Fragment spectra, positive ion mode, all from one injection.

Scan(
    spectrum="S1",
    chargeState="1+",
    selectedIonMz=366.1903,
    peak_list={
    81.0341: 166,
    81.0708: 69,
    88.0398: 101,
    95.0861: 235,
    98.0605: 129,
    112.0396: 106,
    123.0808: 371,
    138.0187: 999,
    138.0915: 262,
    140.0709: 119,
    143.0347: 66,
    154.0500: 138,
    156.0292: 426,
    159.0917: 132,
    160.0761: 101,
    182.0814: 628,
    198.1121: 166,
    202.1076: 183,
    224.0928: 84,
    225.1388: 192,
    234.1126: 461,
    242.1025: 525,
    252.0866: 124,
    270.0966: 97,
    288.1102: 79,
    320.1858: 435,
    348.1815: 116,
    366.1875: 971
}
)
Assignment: Unassigned. Eluted at 850 s.

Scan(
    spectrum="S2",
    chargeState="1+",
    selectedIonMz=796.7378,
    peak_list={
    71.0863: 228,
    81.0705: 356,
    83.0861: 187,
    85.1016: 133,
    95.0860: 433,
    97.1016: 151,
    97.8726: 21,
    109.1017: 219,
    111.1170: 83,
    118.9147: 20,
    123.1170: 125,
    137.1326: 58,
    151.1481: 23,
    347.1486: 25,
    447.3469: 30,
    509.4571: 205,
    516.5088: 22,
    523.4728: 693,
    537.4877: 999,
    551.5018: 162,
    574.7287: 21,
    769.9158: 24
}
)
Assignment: Level 3: TG 46:0 | C49H94O6 | [M+NH4]+. Eluted at 853 s.
Fragment ions: 537.4877 = C34H65O4+; 523.4728 = C33H63O4+; 509.4571 = C32H61O4+; 137.1326 = C10H17+; 123.1170 = C9H15+; 111.1170 = C8H15+; 109.1017 = C8H13+; 97.1016 = C7H13+; 95.0860 = C7H11+; 85.1016 = C6H13+; 83.0861 = C6H11+; 81.0705 = C6H9+; 71.0863 = C5H11+

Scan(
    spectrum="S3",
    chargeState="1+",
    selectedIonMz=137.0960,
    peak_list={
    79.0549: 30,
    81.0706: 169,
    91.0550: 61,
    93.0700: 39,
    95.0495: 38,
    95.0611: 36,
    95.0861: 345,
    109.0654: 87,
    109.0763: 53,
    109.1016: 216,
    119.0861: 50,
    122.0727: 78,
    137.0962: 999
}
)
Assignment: Composition C9H13O+; not identified further. Eluted at 867 s.
Candidates for C9H12O [M+H]+, with the chance of each: 5% 4-Ethyl-2-methylphenol, CCc1ccc(O)c(C)c1; 4% 2-Ethyl-6-methylphenol, CCc1cccc(C)c1O; 4% Cc1ccc(C(C)O)cc1; 3% 2-Ethyl-4-methylphenol, CCc1cc(C)ccc1O; 84% something else
Fragment ions: 137.0962 = C9H13O+ (precursor); 122.0727 = C8H10O+•; 119.0861 = C9H11+ loss of H2O; 109.1016 = C8H13+ loss of CO; 109.0654 = C7H9O+ loss of C2H4; 95.0861 = C7H11+ loss of C2H2O; 95.0495 = C6H7O+ loss of C3H6; 93.0700 = C7H9+ loss of C2H4O; 91.0550 = C7H7+ loss of C2H6O; 81.0706 = C6H9+ loss of C3H4O; 79.0549 = C6H7+ loss of C3H6O

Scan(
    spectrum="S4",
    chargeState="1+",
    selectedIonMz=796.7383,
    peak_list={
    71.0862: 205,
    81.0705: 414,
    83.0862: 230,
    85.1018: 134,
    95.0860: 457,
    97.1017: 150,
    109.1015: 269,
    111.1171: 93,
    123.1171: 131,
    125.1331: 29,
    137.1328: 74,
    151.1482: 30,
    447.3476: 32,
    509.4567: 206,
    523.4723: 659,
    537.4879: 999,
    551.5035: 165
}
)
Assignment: Lipid: TG 46:0 (C49H94O6, [M+NH4]+). Eluted at 876 s.
Fragment ions: 551.5035 = C35H67O4+; 537.4879 = C34H65O4+; 523.4723 = C33H63O4+; 509.4567 = C32H61O4+; 137.1328 = C10H17+; 123.1171 = C9H15+; 111.1171 = C8H15+; 109.1015 = C8H13+; 97.1017 = C7H13+; 95.0860 = C7H11+; 85.1018 = C6H13+; 83.0862 = C6H11+; 81.0705 = C6H9+; 71.0862 = C5H11+

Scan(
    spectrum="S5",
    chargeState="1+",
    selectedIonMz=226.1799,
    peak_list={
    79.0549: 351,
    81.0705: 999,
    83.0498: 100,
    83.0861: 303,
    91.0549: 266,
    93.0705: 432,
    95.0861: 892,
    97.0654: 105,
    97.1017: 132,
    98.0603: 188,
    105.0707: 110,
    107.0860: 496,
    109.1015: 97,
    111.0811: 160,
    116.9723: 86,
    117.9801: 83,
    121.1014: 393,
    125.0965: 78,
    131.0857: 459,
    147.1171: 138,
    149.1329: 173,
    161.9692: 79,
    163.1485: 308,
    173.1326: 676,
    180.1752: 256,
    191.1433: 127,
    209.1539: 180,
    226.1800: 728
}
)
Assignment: Level 3: related to the [M+H-H2O]+ ion of Brassylic acid, O=C(O)CCCCCCCCCCCC(=O)O, with +HN -O (-0.9840 Da). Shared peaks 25, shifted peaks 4. Ion formula C13H24NO2+. Suggests O replaced by NH (such as acid to amide). The link is tentative. Eluted at 881 s.
Fragment ions: 226.1800 = C13H24NO2+ (precursor); 209.1539 = C13H21O2+ loss of NH3; 191.1433 = C13H19O+ loss of H2O + NH3; 180.1752 = C12H22N+ loss of CH2O2; 173.1326 = C13H17+ loss of 2 H2O + NH3; 163.1485 = C12H19+ loss of CH5NO2; 149.1329 = C11H17+ loss of C2H7NO2; 147.1171 = C11H15+ loss of C2H9NO2; 131.0857 = C10H11+ loss of C3H13NO2; 125.0965 = C8H13O+ loss of C5H11NO; 121.1014 = C9H13+ loss of C4H11NO2; 111.0811 = C7H11O+ loss of C6H13NO; 109.1015 = C8H13+ loss of C5H11NO2; 107.0860 = C8H11+ loss of C5H13NO2; 105.0707 = C8H9+ loss of C5H15NO2; 97.1017 = C7H13+ loss of C6H11NO2; 97.0654 = C6H9O+ loss of C7H15NO; 95.0861 = C7H11+ loss of C6H13NO2; 93.0705 = C7H9+ loss of C6H15NO2; 91.0549 = C7H7+ loss of C6H17NO2; 83.0861 = C6H11+ loss of C7H13NO2; 83.0498 = C5H7O+ loss of C8H17NO; 81.0705 = C6H9+ loss of C7H15NO2; 79.0549 = C6H7+ loss of C7H17NO2

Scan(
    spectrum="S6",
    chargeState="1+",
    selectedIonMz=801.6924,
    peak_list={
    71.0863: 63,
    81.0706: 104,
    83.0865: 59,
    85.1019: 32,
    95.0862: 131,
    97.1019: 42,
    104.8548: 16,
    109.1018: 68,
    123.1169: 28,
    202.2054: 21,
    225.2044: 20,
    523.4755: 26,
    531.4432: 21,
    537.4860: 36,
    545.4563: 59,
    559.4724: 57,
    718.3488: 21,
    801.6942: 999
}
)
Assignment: Tentative composition C49H94NaO6+. Eluted at 920 s.
Fragment ions: 801.6942 = C49H94NaO6+ (precursor); 559.4724 = C34H64NaO4+; 545.4563 = C33H62NaO4+; 537.4860 = C32H66NaO4+; 123.1169 = C9H15+; 109.1018 = C8H13+; 97.1019 = C7H13+; 95.0862 = C7H11+; 85.1019 = C6H13+; 83.0865 = C6H11+; 81.0706 = C6H9+; 71.0863 = C5H11+

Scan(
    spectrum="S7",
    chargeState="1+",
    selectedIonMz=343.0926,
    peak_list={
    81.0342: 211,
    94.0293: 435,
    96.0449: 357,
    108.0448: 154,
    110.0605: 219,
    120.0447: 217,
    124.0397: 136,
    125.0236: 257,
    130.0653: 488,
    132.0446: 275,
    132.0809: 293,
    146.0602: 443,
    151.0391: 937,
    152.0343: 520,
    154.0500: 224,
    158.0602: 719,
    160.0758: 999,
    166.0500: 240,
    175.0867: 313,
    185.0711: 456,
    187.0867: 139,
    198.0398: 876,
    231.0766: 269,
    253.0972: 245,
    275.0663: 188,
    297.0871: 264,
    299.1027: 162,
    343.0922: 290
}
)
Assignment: C17H15N2O6+; most likely C17H14N2O6 as [M+H]+. No structure assigned. Eluted at 935 s.
Fragment ions: 343.0922 = C17H15N2O6+ (precursor); 299.1027 = C16H15N2O4+ loss of CO2; 297.0871 = C16H13N2O4+ loss of CH2O2; 275.0663 = C13H11N2O5+ loss of C4H4O; 253.0972 = C15H13N2O2+ loss of C2H2O4; 231.0766 = C12H11N2O3+ loss of C5H4O3; 198.0398 = C8H8NO5+ loss of C9H7NO; 187.0867 = C11H11N2O+ loss of C6H4O5; 185.0711 = C11H9N2O+ loss of C6H6O5; 175.0867 = C10H11N2O+ loss of C7H4O5; 166.0500 = C8H8NO3+ loss of C9H7NO3; 160.0758 = C10H10NO+ loss of C7H5NO5; 158.0602 = C10H8NO+ loss of C7H7NO5; 154.0500 = C7H8NO3+ loss of C10H7NO3; 152.0343 = C7H6NO3+ loss of C10H9NO3; 151.0391 = C8H7O3+ loss of C9H8N2O3; 146.0602 = C9H8NO+ loss of C8H7NO5; 132.0809 = C9H10N+; 132.0446 = C8H6NO+; 130.0653 = C9H8N+; 125.0236 = C6H5O3+; 124.0397 = C6H6NO2+; 120.0447 = C7H6NO+; 110.0605 = C6H8NO+; 108.0448 = C6H6NO+; 96.0449 = C5H6NO+; 94.0293 = C5H4NO+; 81.0342 = C5H5O+

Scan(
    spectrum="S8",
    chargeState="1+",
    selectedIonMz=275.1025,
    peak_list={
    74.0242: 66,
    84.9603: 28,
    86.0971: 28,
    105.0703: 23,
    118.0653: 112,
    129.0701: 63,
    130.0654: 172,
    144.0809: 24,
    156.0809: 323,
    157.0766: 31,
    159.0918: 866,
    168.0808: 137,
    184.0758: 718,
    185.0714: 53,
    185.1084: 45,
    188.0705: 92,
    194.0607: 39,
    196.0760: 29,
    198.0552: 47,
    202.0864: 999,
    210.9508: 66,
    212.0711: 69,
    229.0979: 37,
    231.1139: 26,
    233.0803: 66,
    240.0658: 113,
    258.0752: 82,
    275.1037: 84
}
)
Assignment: Best formula C14H14N2O4 as [M+H]+; not identified further. Eluted at 939 s.
Fragment ions: 275.1037 = C14H15N2O4+ (precursor); 240.0658 = C14H10NO3+ loss of H2O + NH3; 233.0803 = C13H13O4+ loss of CH2N2; 212.0711 = C13H10NO2+ loss of CH5NO2; 202.0864 = C12H12NO2+ loss of C2H3NO2; 198.0552 = C12H8NO2+ loss of C2H7NO2; 188.0705 = C11H10NO2+ loss of C3H5NO2; 185.1084 = C12H13N2+ loss of C2H2O4; 185.0714 = C11H9N2O+ loss of C3H6O3; 184.0758 = C12H10NO+ loss of C2H5NO3; 168.0808 = C12H10N+ loss of C2H5NO4; 159.0918 = C10H11N2+ loss of C4H4O4; 156.0809 = C11H10N+ loss of C3H5NO4; 130.0654 = C9H8N+ loss of C5H7NO4; 129.0701 = C10H9+ loss of C4H6N2O4; 118.0653 = C8H8N+ loss of C6H7NO4; 74.0242 = C2H4NO2+

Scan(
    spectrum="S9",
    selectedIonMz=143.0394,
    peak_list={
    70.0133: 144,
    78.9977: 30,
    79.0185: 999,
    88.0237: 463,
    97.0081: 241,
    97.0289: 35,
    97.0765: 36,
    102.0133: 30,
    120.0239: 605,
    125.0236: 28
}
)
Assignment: Unknown. Eluted at 941 s.

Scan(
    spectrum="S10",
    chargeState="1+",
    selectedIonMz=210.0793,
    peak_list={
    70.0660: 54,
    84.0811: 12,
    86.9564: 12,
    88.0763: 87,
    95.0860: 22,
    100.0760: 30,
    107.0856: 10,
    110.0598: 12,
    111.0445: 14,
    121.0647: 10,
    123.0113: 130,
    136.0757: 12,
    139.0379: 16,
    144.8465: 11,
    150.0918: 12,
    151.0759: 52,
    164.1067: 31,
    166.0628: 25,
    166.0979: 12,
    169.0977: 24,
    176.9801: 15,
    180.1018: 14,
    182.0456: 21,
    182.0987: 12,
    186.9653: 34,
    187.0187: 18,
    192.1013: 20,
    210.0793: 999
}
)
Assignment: [M+H]+ of C7H15NO4S: 3[N-Morpholino]propane sulfonic acid, O=S(=O)(O)CCCN1CCOCC1. Class: Oxazinanes. Eluted at 948 s.
Candidates for C7H15NO4S [M+H]+, with the chance of each: 94% 3[N-Morpholino]propane sulfonic acid, O=S(=O)(O)CCCN1CCOCC1; 6% something else
Fragment ions: 210.0793 = C7H16NO4S+ (precursor); 123.0113 = C3H7O3S+ loss of C4H9NO; 111.0445 = C6H7O2+ loss of CH9NO2S; 110.0598 = C6H8NO+ loss of CH8O3S; 100.0760 = C5H10NO+ methylene-morpholinium; 95.0860 = C7H11+ loss of H5NO4S; 88.0763 = C4H10NO+ (piece *N1CCOCC1); 84.0811 = C5H10N+ loss of C2H6O4S; 70.0660 = C4H8N+ loss of C3H8O4S

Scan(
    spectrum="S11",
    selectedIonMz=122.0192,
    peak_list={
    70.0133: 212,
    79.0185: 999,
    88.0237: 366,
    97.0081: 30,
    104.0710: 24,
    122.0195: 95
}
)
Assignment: No confident match or formula. Eluted at 954 s.

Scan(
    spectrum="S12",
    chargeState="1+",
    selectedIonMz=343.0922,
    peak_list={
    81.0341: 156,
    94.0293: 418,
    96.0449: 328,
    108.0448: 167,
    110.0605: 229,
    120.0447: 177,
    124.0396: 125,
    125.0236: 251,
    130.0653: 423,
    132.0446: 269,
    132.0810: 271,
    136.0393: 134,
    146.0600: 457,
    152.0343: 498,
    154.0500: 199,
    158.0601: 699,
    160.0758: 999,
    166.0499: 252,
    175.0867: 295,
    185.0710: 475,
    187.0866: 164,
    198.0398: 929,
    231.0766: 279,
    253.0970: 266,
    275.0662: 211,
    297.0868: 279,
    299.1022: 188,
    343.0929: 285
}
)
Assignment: C17H15N2O6+; most likely C17H14N2O6 as [M+H]+. No structure assigned. Eluted at 958 s.
Fragment ions: 343.0929 = C17H15N2O6+ (precursor); 299.1022 = C16H15N2O4+ loss of CO2; 297.0868 = C16H13N2O4+ loss of CH2O2; 275.0662 = C13H11N2O5+ loss of C4H4O; 253.0970 = C15H13N2O2+ loss of C2H2O4; 231.0766 = C12H11N2O3+ loss of C5H4O3; 198.0398 = C8H8NO5+ loss of C9H7NO; 187.0866 = C11H11N2O+ loss of C6H4O5; 185.0710 = C11H9N2O+ loss of C6H6O5; 175.0867 = C10H11N2O+ loss of C7H4O5; 166.0499 = C8H8NO3+ loss of C9H7NO3; 160.0758 = C10H10NO+ loss of C7H5NO5; 158.0601 = C10H8NO+ loss of C7H7NO5; 154.0500 = C7H8NO3+ loss of C10H7NO3; 152.0343 = C7H6NO3+ loss of C10H9NO3; 146.0600 = C9H8NO+ loss of C8H7NO5; 136.0393 = C7H6NO2+; 132.0810 = C9H10N+; 132.0446 = C8H6NO+; 130.0653 = C9H8N+; 125.0236 = C6H5O3+; 124.0396 = C6H6NO2+; 120.0447 = C7H6NO+; 110.0605 = C6H8NO+; 108.0448 = C6H6NO+; 96.0449 = C5H6NO+; 94.0293 = C5H4NO+; 81.0341 = C5H5O+

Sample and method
Instrument: Q Exactive
Run type: blank
Dataset: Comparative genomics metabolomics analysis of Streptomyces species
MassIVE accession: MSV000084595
